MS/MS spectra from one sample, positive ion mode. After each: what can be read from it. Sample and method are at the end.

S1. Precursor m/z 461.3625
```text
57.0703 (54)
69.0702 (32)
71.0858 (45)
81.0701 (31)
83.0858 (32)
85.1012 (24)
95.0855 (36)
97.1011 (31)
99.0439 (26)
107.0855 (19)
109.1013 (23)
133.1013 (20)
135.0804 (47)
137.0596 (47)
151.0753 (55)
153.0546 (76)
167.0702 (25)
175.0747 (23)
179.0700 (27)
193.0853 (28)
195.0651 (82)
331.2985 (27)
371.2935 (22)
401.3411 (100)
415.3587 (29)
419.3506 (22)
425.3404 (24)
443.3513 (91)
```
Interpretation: Composition C29H49O4+; not identified further. (p = 0.99). Eluted at 9.3 min.
Peaks: 57.0703 C4H9+; 69.0702 C5H9+; 71.0858 C5H11+; 81.0701 C6H9+; 83.0858 C6H11+; 85.1012 C6H13+; 95.0855 C7H11+; 97.1011 C7H13+; 99.0439 C5H7O2+; 107.0855 C8H11+; 109.1013 C8H13+; 133.1013 C10H13+; 135.0804 C9H11O+; 137.0596 C8H9O2+; 151.0753 C9H11O2+; 153.0546 C8H9O3+; 167.0702 C9H11O3+; 175.0747 C11H11O2+; 179.0700 C10H11O3+; 193.0853 C11H13O3+; 195.0651 C10H11O4+; 331.2985 C23H39O+; 371.2935 C25H39O2+; 401.3411 C27H45O2+; 419.3506 C27H47O3+; 425.3404 C29H45O2+; 443.3513 C29H47O3+

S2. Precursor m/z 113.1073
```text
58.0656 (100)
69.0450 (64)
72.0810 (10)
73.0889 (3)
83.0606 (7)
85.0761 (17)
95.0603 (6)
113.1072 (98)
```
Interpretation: C6H13N2+; most likely C6H12N2 as [M+H]+. No structure assigned. Likely class: Organonitrogen compounds. (p = 0.81). Eluted at 11.7 min.
Possible structures for C6H13N2 [M]+ (probability): cyanomethyl-ethyl-dimethylazanium, CC[N+](C)(C)CC#N: 15%; other: 85%
Peaks: 58.0656 C3H8N+; 69.0450 C3H5N2+; 72.0810 C4H10N+; 83.0606 C4H7N2+; 85.0761 C4H9N2+; 113.1072 C6H13N2+ (precursor)

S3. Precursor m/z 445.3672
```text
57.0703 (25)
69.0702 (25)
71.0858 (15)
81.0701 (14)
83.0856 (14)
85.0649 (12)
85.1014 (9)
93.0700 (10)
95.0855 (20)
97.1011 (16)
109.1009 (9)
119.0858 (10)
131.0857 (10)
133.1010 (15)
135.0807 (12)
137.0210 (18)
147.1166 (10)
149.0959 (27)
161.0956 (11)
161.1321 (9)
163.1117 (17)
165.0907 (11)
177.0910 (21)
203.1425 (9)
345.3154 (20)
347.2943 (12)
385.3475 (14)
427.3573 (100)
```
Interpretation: Composition C29H49O3+; not identified further. (p = 0.94). Eluted at 9.1 min.
Peaks: 57.0703 C4H9+; 69.0702 C5H9+; 71.0858 C5H11+; 81.0701 C6H9+; 83.0856 C6H11+; 85.0649 C5H9O+; 85.1014 C6H13+; 93.0700 C7H9+; 95.0855 C7H11+; 97.1011 C7H13+; 109.1009 C8H13+; 119.0858 C9H11+; 131.0857 C10H11+; 133.1010 C10H13+; 135.0807 C9H11O+; 147.1166 C11H15+; 149.0959 C10H13O+; 161.0956 C11H13O+; 161.1321 C12H17+; 163.1117 C11H15O+; 165.0907 C10H13O2+; 177.0910 C11H13O2+; 203.1425 C14H19O+; 345.3154 C24H41O+; 347.2943 C23H39O2+; 385.3475 C27H45O+; 427.3573 C29H47O2+

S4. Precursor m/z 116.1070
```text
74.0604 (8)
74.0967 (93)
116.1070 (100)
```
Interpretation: Composition C6H14NO+; not identified further. Likely class: Carboxylic acids and derivatives. (p = 1.00). Eluted at 9.6 min.
Peaks: 74.0604 C3H8NO+; 74.0967 C4H12N+; 116.1070 C6H14NO+ (precursor)

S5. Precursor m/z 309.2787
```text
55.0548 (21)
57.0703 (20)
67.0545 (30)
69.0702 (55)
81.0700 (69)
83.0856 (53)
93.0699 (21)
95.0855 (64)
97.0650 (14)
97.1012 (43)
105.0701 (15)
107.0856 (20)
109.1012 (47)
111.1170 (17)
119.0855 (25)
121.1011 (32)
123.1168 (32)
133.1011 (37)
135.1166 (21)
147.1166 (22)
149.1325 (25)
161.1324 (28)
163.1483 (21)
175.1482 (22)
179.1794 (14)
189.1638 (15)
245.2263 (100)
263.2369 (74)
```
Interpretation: FA 18:2 ethyl ester, C20H36O2, [M+H]+ (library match). Belongs to fatty acid ester. Eluted at 8.6 min.
Peaks: 81.0700 C6H9+; 83.0856 C6H11+; 93.0699 C7H9+; 95.0855 C7H11+; 97.0650 C6H9O+; 97.1012 C7H13+; 105.0701 C8H9+; 107.0856 C8H11+; 109.1012 C8H13+; 111.1170 C8H15+; 119.0855 C9H11+; 121.1011 C9H13+; 123.1168 C9H15+; 133.1011 C10H13+; 135.1166 C10H15+; 147.1166 C11H15+; 149.1325 C11H17+; 161.1324 C12H17+; 163.1483 C12H19+; 179.1794 C13H23+; 245.2263 C18H29+; 263.2369 C18H31O+

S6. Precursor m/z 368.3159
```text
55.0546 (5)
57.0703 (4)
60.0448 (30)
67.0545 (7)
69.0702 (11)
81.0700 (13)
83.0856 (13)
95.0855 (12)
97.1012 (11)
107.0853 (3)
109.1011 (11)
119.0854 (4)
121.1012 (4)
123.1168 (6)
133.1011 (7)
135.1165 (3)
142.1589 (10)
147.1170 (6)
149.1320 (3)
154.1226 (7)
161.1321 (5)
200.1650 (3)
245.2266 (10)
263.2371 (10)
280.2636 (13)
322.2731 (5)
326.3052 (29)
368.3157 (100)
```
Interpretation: Tentative composition C22H42NO3+. (p = 0.72). Eluted at 8.6 min.
Peaks: 55.0546 C4H7+; 57.0703 C4H9+; 60.0448 C2H6NO+; 67.0545 C5H7+; 69.0702 C5H9+; 81.0700 C6H9+; 83.0856 C6H11+; 95.0855 C7H11+; 97.1012 C7H13+; 107.0853 C8H11+; 109.1011 C8H13+; 119.0854 C9H11+; 121.1012 C9H13+; 123.1168 C9H15+; 133.1011 C10H13+; 135.1165 C10H15+; 142.1589 C9H20N+; 147.1170 C11H15+; 149.1320 C11H17+; 154.1226 C9H16NO+; 161.1321 C12H17+; 200.1650 C11H22NO2+; 263.2371 C18H31O+; 280.2636 C18H34NO+; 322.2731 C20H36NO2+; 326.3052 C20H40NO2+; 368.3157 C22H42NO3+ (precursor)

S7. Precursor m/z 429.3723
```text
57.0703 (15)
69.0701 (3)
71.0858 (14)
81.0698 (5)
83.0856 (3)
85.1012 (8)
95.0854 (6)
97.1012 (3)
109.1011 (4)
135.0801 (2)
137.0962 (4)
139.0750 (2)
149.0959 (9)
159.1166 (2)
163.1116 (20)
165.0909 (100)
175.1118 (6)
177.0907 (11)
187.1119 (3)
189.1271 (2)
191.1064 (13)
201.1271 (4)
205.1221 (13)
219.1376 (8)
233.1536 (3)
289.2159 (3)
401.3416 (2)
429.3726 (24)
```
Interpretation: Composition C29H49O2+; not identified further. Likely class: Prenol lipids. (p = 0.99). Eluted at 9.7 min.
Possible structures (probability): Cc1c(C)c2c(c(C)c1O)C=CC(C)(CCCC(C)CCCC(C)CCCC(C)C)O2 as [M+H]+: 12%; Tocopherylquinone, CC1=C(C)C(=O)C(CCC(C)(O)CCCC(C)CCCC(C)CCCC(C)C)=C(C)C1=O as [M+H-H2O]+: 9%; Cc1c(C)c2c(c(C)c1O)CCC(C)(CCCC(C)CCCC(C)CCCC(C)(C)O)O2 as [M+H-H2O]+: 4%; 13-hydroxy-alpha-tocopherol, Cc1c(C)c2c(c(C)c1O)CCC(C)(CCCC(C)CCCC(C)CCCC(C)CO)O2 as [M+H-H2O]+: 3%; other: 72%
Peaks: 57.0703 C4H9+; 71.0858 C5H11+; 81.0698 C6H9+; 85.1012 C6H13+; 95.0854 C7H11+; 149.0959 C10H13O+; 163.1116 C11H15O+; 165.0909 C10H13O2+; 175.1118 C12H15O+; 177.0907 C11H13O2+; 191.1064 C12H15O2+; 205.1221 C13H17O2+; 219.1376 C14H19O2+; 429.3726 C29H49O2+ (precursor)

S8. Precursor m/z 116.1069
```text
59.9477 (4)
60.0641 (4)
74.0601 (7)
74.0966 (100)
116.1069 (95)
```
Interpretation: Composition C6H14NO+; not identified further. Likely class: Carboxylic acids and derivatives. (p = 0.99). Eluted at 10.3 min.
Peaks: 74.0601 C3H8NO+; 74.0966 C4H12N+; 116.1069 C6H14NO+ (precursor)

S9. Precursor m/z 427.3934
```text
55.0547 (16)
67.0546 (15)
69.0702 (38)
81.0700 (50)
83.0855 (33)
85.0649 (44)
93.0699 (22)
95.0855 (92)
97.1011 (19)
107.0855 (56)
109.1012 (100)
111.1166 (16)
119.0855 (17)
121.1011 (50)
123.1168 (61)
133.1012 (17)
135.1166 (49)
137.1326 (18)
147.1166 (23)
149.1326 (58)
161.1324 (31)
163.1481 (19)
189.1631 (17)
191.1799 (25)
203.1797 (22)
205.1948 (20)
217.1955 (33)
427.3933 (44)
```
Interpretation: C30H51O+; most likely C30H50O as [M+H]+. No structure assigned. Likely class: Prenol lipids. (p = 0.95). Eluted at 9.3 min.
Possible structures for C30H50O [M+H]+ (probability): Friedelin, CC1C(=O)CCC2C1(C)CCC1C2(C)CCC2(C)C3CC(C)(C)CCC3(C)CCC12C: 48%; Germanicol, CC1(C)C=C2C3CCC4C5(C)CCC(O)C(C)(C)C5CCC4(C)C3(C)CCC2(C)CC1: 8%; CC1C(=O)CCC2C1(C)CCC1(C)C3(C)CCC4(C)CCC(C)(C)CC4C3CCC21C: 5%; CC1CC(C)(C)CC2C1CCC1(C)C3CCC4(C)C(C)C(=O)CCC4C3(C)CCC21C: 3%; other: 36%
Peaks: 55.0547 C4H7+; 67.0546 C5H7+; 69.0702 C5H9+; 81.0700 C6H9+; 83.0855 C6H11+; 85.0649 C5H9O+; 93.0699 C7H9+; 95.0855 C7H11+; 97.1011 C7H13+; 107.0855 C8H11+; 109.1012 C8H13+; 111.1166 C8H15+; 119.0855 C9H11+; 121.1011 C9H13+; 123.1168 C9H15+; 133.1012 C10H13+; 135.1166 C10H15+; 137.1326 C10H17+; 147.1166 C11H15+; 149.1326 C11H17+; 161.1324 C12H17+; 163.1481 C12H19+; 189.1631 C14H21+; 191.1799 C14H23+; 203.1797 C15H23+; 205.1948 C15H25+; 217.1955 C16H25+; 427.3933 C30H51O+ (precursor)

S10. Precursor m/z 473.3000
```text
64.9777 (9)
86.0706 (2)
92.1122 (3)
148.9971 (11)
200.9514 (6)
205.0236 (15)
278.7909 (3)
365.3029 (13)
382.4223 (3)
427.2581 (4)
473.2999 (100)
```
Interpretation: C23H47NaO6P+; most likely C23H47O6P as [M+Na]+. No structure assigned. (p = 0.94). Eluted at 8.7 min.
Peaks: 148.9971 C2H7NaO4P+; 205.0236 C5H11NaO5P+; 365.3029 C21H42NaO3+; 427.2581 C21H41NaO5P+; 473.2999 C23H47NaO6P+ (precursor)

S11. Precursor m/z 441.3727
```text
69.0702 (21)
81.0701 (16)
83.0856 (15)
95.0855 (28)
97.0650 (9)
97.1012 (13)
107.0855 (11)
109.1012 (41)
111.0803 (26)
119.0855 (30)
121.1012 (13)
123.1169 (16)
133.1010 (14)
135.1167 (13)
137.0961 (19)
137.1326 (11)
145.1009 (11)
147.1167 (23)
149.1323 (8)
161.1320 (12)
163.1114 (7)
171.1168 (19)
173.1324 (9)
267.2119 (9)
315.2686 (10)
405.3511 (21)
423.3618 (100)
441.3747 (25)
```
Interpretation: Composition C30H49O2+; not identified further. Likely class: Steroids and steroid derivatives. (p = 1.00). Eluted at 8.9 min.
Peaks: 69.0702 C5H9+; 81.0701 C6H9+; 83.0856 C6H11+; 95.0855 C7H11+; 97.0650 C6H9O+; 97.1012 C7H13+; 107.0855 C8H11+; 109.1012 C8H13+; 111.0803 C7H11O+; 119.0855 C9H11+; 121.1012 C9H13+; 123.1169 C9H15+; 133.1010 C10H13+; 135.1167 C10H15+; 137.0961 C9H13O+; 137.1326 C10H17+; 145.1009 C11H13+; 147.1167 C11H15+; 149.1323 C11H17+; 161.1320 C12H17+; 163.1114 C11H15O+; 171.1168 C13H15+; 173.1324 C13H17+; 315.2686 C22H35O+; 405.3511 C30H45+; 423.3618 C30H47O+; 441.3747 C30H49O2+ (precursor)

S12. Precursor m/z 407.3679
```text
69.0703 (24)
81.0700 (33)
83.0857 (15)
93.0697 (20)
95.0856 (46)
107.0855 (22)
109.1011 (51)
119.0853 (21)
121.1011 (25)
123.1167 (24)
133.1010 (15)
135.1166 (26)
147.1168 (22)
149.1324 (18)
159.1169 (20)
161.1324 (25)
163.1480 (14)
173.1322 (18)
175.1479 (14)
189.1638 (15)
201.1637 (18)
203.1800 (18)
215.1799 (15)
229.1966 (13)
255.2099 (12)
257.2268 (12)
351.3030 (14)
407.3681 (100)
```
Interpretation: Composition C30H47+; not identified further. (p = 0.97). Eluted at 8.5 min.
Peaks: 69.0703 C5H9+; 81.0700 C6H9+; 83.0857 C6H11+; 93.0697 C7H9+; 95.0856 C7H11+; 107.0855 C8H11+; 109.1011 C8H13+; 119.0853 C9H11+; 121.1011 C9H13+; 123.1167 C9H15+; 133.1010 C10H13+; 135.1166 C10H15+; 147.1168 C11H15+; 149.1324 C11H17+; 159.1169 C12H15+; 161.1324 C12H17+; 163.1480 C12H19+; 173.1322 C13H17+; 175.1479 C13H19+; 189.1638 C14H21+; 201.1637 C15H21+; 203.1800 C15H23+; 215.1799 C16H23+; 255.2099 C19H27+; 257.2268 C19H29+; 407.3681 C30H47+ (precursor)

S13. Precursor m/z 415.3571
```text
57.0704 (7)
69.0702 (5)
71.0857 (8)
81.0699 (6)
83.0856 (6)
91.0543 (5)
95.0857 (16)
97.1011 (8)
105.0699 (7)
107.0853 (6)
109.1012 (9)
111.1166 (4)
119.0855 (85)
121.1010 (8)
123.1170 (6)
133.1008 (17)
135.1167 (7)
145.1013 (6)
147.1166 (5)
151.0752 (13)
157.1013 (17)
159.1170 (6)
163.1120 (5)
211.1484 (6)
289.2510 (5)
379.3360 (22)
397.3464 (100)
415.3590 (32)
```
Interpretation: Composition C28H47O2+; not identified further. (p = 0.98). Eluted at 8.7 min.
Peaks: 57.0704 C4H9+; 69.0702 C5H9+; 71.0857 C5H11+; 81.0699 C6H9+; 83.0856 C6H11+; 91.0543 C7H7+; 95.0857 C7H11+; 97.1011 C7H13+; 105.0699 C8H9+; 107.0853 C8H11+; 109.1012 C8H13+; 111.1166 C8H15+; 119.0855 C9H11+; 121.1010 C9H13+; 123.1170 C9H15+; 133.1008 C10H13+; 135.1167 C10H15+; 145.1013 C11H13+; 147.1166 C11H15+; 151.0752 C9H11O2+; 157.1013 C12H13+; 159.1170 C12H15+; 163.1120 C11H15O+; 211.1484 C16H19+; 379.3360 C28H43+; 397.3464 C28H45O+; 415.3590 C28H47O2+ (precursor)

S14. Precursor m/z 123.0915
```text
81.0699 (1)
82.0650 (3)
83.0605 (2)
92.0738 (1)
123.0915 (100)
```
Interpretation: Composition C7H11N2+; not identified further. (p = 0.99). Eluted at 11.7 min.
Peaks: 81.0699 C6H9+; 82.0650 C5H8N+; 83.0605 C4H7N2+; 123.0915 C7H11N2+ (precursor)

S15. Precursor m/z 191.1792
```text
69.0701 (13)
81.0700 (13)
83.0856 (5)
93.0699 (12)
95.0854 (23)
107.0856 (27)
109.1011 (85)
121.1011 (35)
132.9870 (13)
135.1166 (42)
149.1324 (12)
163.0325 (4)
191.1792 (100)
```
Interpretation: Composition C14H23+; not identified further. (p = 1.00). Eluted at 9.3 min.
Peaks: 69.0701 C5H9+; 81.0700 C6H9+; 83.0856 C6H11+; 93.0699 C7H9+; 95.0854 C7H11+; 107.0856 C8H11+; 109.1011 C8H13+; 121.1011 C9H13+; 135.1166 C10H15+; 149.1324 C11H17+; 191.1792 C14H23+ (precursor)

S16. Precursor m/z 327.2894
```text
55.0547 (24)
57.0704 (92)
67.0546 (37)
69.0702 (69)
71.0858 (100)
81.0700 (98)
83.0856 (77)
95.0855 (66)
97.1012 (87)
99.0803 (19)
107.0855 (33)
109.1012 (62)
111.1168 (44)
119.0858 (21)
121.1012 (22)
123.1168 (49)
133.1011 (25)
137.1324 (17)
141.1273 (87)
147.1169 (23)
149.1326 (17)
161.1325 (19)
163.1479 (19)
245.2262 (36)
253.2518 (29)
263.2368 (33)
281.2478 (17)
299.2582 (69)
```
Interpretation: Composition C20H39O3+; not identified further. (p = 1.00). Eluted at 8.4 min.
Peaks: 55.0547 C4H7+; 57.0704 C4H9+; 67.0546 C5H7+; 69.0702 C5H9+; 71.0858 C5H11+; 81.0700 C6H9+; 83.0856 C6H11+; 95.0855 C7H11+; 97.1012 C7H13+; 99.0803 C6H11O+; 107.0855 C8H11+; 109.1012 C8H13+; 111.1168 C8H15+; 119.0858 C9H11+; 121.1012 C9H13+; 123.1168 C9H15+; 133.1011 C10H13+; 137.1324 C10H17+; 141.1273 C9H17O+; 147.1169 C11H15+; 149.1326 C11H17+; 161.1325 C12H17+; 163.1479 C12H19+; 245.2262 C18H29+; 253.2518 C17H33O+; 263.2368 C18H31O+; 281.2478 C18H33O2+; 299.2582 C18H35O3+

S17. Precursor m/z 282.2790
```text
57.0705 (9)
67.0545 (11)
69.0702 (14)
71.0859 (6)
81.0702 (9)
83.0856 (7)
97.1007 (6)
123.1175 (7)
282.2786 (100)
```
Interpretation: Composition C18H36NO+; not identified further. (p = 1.00). Eluted at 8.7 min.
Peaks: 57.0705 C4H9+; 67.0545 C5H7+; 69.0702 C5H9+; 71.0859 C5H11+; 81.0702 C6H9+; 83.0856 C6H11+; 97.1007 C7H13+; 123.1175 C9H15+; 282.2786 C18H36NO+ (precursor)

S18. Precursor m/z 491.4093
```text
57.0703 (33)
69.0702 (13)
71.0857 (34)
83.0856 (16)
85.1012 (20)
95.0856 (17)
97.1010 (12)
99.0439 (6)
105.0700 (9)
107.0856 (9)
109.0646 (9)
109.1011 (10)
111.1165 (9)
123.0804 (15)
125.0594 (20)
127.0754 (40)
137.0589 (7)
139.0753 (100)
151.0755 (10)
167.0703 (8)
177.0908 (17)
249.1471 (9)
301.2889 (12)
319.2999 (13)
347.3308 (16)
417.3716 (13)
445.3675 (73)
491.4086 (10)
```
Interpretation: Composition C31H55O4+; not identified further. (p = 0.96). Eluted at 9.1 min.
Peaks: 57.0703 C4H9+; 69.0702 C5H9+; 71.0857 C5H11+; 83.0856 C6H11+; 85.1012 C6H13+; 95.0856 C7H11+; 97.1010 C7H13+; 99.0439 C5H7O2+; 105.0700 C8H9+; 107.0856 C8H11+; 109.0646 C7H9O+; 109.1011 C8H13+; 111.1165 C8H15+; 123.0804 C8H11O+; 125.0594 C7H9O2+; 127.0754 C7H11O2+; 137.0589 C8H9O2+; 139.0753 C8H11O2+; 151.0755 C9H11O2+; 167.0703 C9H11O3+; 177.0908 C11H13O2+; 301.2889 C22H37+; 319.2999 C22H39O+; 347.3308 C24H43O+; 417.3716 C28H49O2+; 445.3675 C29H49O3+; 491.4086 C31H55O4+ (precursor)

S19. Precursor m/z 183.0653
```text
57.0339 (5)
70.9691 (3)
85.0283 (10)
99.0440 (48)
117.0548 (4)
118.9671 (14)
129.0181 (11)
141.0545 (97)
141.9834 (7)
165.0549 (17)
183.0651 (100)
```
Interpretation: C9H11O4+; most likely C9H10O4 as [M+H]+. No structure assigned. (p = 0.89). Eluted at 9.6 min.
Possible structures for C9H10O4 [M+H]+ (probability): 3-acetyl-4-hydroxy-5,6-dimethylpyran-2-one, CC(=O)c1c(O)c(C)c(C)oc1=O: 13%; 3-acetyl-6-ethyl-4-hydroxypyran-2-one, CCc1cc(O)c(C(C)=O)c(=O)o1 (in silico): 6%; other: 81%
Peaks: 57.0339 C3H5O+; 85.0283 C4H5O2+; 99.0440 C5H7O2+; 117.0548 C5H9O3+; 129.0181 C5H5O4+; 141.0545 C7H9O3+; 165.0549 C9H9O3+; 183.0651 C9H11O4+ (precursor)

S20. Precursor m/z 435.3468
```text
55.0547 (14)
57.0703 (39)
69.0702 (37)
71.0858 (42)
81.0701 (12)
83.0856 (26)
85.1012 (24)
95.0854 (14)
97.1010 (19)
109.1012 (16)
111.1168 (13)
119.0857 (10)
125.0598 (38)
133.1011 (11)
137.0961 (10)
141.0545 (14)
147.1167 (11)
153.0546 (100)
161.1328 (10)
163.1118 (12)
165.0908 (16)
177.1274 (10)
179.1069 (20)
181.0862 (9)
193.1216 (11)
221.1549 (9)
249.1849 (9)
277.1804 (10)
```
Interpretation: Composition C27H47O4+; not identified further. (p = 0.98). Eluted at 9.3 min.
Peaks: 55.0547 C4H7+; 57.0703 C4H9+; 69.0702 C5H9+; 71.0858 C5H11+; 81.0701 C6H9+; 83.0856 C6H11+; 85.1012 C6H13+; 95.0854 C7H11+; 97.1010 C7H13+; 109.1012 C8H13+; 111.1168 C8H15+; 119.0857 C9H11+; 125.0598 C7H9O2+; 133.1011 C10H13+; 137.0961 C9H13O+; 141.0545 C7H9O3+; 147.1167 C11H15+; 153.0546 C8H9O3+; 161.1328 C12H17+; 163.1118 C11H15O+; 165.0908 C10H13O2+; 177.1274 C12H17O+; 179.1069 C11H15O2+; 181.0862 C10H13O3+; 193.1216 C12H17O2+; 249.1849 C16H25O2+; 277.1804 C17H25O3+

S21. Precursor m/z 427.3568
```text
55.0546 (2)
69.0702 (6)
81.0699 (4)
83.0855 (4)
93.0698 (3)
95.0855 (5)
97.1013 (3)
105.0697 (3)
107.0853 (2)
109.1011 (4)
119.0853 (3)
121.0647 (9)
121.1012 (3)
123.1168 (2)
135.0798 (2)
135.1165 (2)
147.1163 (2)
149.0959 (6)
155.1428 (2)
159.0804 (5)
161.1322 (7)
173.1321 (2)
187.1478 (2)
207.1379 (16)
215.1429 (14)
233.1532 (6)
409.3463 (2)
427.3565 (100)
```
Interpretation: Composition C29H47O2+; not identified further. (p = 1.00). Eluted at 8.5 min.
Peaks: 55.0546 C4H7+; 69.0702 C5H9+; 81.0699 C6H9+; 83.0855 C6H11+; 93.0698 C7H9+; 95.0855 C7H11+; 97.1013 C7H13+; 105.0697 C8H9+; 107.0853 C8H11+; 109.1011 C8H13+; 119.0853 C9H11+; 121.0647 C8H9O+; 121.1012 C9H13+; 123.1168 C9H15+; 135.0798 C9H11O+; 135.1165 C10H15+; 147.1163 C11H15+; 149.0959 C10H13O+; 155.1428 C10H19O+; 159.0804 C11H11O+; 161.1322 C12H17+; 173.1321 C13H17+; 187.1478 C14H19+; 207.1379 C13H19O2+; 215.1429 C15H19O+; 233.1532 C15H21O2+; 409.3463 C29H45O+; 427.3565 C29H47O2+ (precursor)

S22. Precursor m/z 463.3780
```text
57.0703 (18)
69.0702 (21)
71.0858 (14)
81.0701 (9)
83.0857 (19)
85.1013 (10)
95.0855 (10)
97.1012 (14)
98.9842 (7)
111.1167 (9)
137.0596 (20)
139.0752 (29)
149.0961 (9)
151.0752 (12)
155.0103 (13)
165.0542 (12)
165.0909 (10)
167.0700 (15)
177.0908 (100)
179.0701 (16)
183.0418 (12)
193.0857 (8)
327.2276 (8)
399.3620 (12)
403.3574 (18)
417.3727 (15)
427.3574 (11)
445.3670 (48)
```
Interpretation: Composition C29H51O4+; not identified further. (p = 0.99). Eluted at 8.5 min.
Peaks: 57.0703 C4H9+; 69.0702 C5H9+; 71.0858 C5H11+; 81.0701 C6H9+; 83.0857 C6H11+; 85.1013 C6H13+; 95.0855 C7H11+; 97.1012 C7H13+; 111.1167 C8H15+; 137.0596 C8H9O2+; 139.0752 C8H11O2+; 149.0961 C10H13O+; 151.0752 C9H11O2+; 165.0542 C9H9O3+; 165.0909 C10H13O2+; 167.0700 C9H11O3+; 177.0908 C11H13O2+; 179.0701 C10H11O3+; 193.0857 C11H13O3+; 399.3620 C28H47O+; 403.3574 C27H47O2+; 417.3727 C28H49O2+; 427.3574 C29H47O2+; 445.3670 C29H49O3+

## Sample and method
Source given for the study: environmental samples
Instrument: Q Exactive
Run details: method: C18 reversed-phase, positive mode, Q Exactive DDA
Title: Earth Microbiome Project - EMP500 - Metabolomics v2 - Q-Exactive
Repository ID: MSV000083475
